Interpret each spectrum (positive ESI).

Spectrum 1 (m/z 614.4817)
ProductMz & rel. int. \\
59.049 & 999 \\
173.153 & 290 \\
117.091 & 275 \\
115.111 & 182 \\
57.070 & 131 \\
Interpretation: C31H68NO10+; most likely C31H64O10 as [M+NH4]+. No structure assigned. Likely class: Organooxygen compounds. Elutes at 1177 s.
Annotated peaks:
  57.070 = C4H9+
  59.049 = C3H7O+
  115.111 = C7H15O+
  117.091 = C6H13O2+
  173.153 = C10H21O2+
Candidates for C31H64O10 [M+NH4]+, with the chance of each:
  CCCCOCC(C)OCC(C)OCC(C)OCC(C)OCC(C)OCC(C)OCC(C)OCC(C)OCC(C)O 0.46
  CCCCOC(C)COC(C)COC(C)COC(C)COC(C)COC(C)COC(C)COC(C)COC(C)CO 0.09
  not listed 0.45

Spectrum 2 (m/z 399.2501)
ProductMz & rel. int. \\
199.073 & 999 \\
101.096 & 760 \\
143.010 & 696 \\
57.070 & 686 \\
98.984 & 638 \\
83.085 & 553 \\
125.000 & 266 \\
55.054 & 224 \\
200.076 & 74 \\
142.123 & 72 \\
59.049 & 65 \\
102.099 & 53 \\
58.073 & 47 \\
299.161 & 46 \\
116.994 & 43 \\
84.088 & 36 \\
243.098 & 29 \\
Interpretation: Level 2: Tri(butoxyethyl)phosphate | C18H39O7P | [M+H]+ | CCCCOCCOP(=O)(OCCOCCCC)OCCOCCCC. Belongs to Organic acids and derivatives / Organic phosphoric acids and derivatives. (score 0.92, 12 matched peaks). Elutes at 1130 s.
Annotated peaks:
  55.054 = C4H7+
  57.070 = C4H9+
  59.049 = C3H7O+
  83.085 = C6H11+
  98.984 = H4O4P+
  101.096 = C6H13O+
  125.000 = C2H6O4P+
  143.010 = C2H8O5P+
  199.073 = C6H16O5P+
  243.098 = C8H20O6P+
  299.161 = C12H28O6P+

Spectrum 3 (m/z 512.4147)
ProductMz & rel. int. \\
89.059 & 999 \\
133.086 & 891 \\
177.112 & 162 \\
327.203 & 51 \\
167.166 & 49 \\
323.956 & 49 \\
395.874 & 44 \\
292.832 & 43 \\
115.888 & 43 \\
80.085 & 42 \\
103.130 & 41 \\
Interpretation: C26H58NO8+; most likely C26H54O8 as [M+NH4]+. No structure assigned. Likely class: Organooxygen compounds. Elutes at 1145 s.
Annotated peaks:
  89.059 = C4H9O2+
  133.086 = C6H13O3+
  177.112 = C8H17O4+
Candidates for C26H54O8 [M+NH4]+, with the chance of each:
  Dodecylheptaglycol, CCCCCCCCCCCCOCCOCCOCCOCCOCCOCCOCCO 0.30
  CCCCCCCCCCC(C)OCCOCCOCCOCCOCCOCCOCCO (in silico) 0.05
  not listed 0.65

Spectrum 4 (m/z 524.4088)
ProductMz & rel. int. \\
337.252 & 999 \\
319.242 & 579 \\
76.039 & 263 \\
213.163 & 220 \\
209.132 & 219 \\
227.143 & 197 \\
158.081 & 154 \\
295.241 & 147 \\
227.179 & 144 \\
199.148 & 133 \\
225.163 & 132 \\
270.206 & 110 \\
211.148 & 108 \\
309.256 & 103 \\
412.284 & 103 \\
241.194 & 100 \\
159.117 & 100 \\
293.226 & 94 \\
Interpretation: The ion is best explained as C34H54NO3+. Elutes at 1164 s.
Annotated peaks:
  76.039 = C2H6NO2+
  158.081 = C7H12NO3+
  159.117 = C12H15+
  199.148 = C15H19+
  209.132 = C16H17+
  211.148 = C16H19+
  213.163 = C16H21+
  225.163 = C17H21+
  227.143 = C16H19O+
  227.179 = C17H23+
  241.194 = C18H25+
  270.206 = C15H28NO3+
  293.226 = C22H29+
  295.241 = C22H31+
  309.256 = C23H33+
  319.242 = C24H31+
  337.252 = C24H33O+
  412.284 = C26H38NO3+

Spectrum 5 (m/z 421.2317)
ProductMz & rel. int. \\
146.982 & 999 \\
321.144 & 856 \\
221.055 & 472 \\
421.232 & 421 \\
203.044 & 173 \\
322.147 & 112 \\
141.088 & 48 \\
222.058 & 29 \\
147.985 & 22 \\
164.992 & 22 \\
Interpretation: C18H39NaO7P+; most likely C18H39O7P as [M+Na]+. No structure assigned. Likely class: Organic phosphoric acids and derivatives. Elutes at 1131 s.
Annotated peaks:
  141.088 = C6H14NaO2+
  146.982 = C2H5NaO4P+
  203.044 = C6H13NaO4P+
  221.055 = C6H15NaO5P+
  321.144 = C12H27NaO6P+
  421.232 = C18H39NaO7P+ (precursor)
Candidates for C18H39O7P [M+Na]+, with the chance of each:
  Tri(butoxyethyl)phosphate, CCCCOCCOP(=O)(OCCOCCCC)OCCOCCCC 0.17
  not listed 0.83

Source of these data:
Source given for the study: environmental samples
Acquired on: Q Exactive
Preparation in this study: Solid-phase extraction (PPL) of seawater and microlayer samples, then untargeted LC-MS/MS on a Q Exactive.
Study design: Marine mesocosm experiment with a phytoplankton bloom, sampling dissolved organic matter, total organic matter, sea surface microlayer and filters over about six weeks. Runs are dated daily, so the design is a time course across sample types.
Run details: material: sea surface microlayer; extract: solid-phase extraction (PPL); setting: seaspray mesocosm
Dataset: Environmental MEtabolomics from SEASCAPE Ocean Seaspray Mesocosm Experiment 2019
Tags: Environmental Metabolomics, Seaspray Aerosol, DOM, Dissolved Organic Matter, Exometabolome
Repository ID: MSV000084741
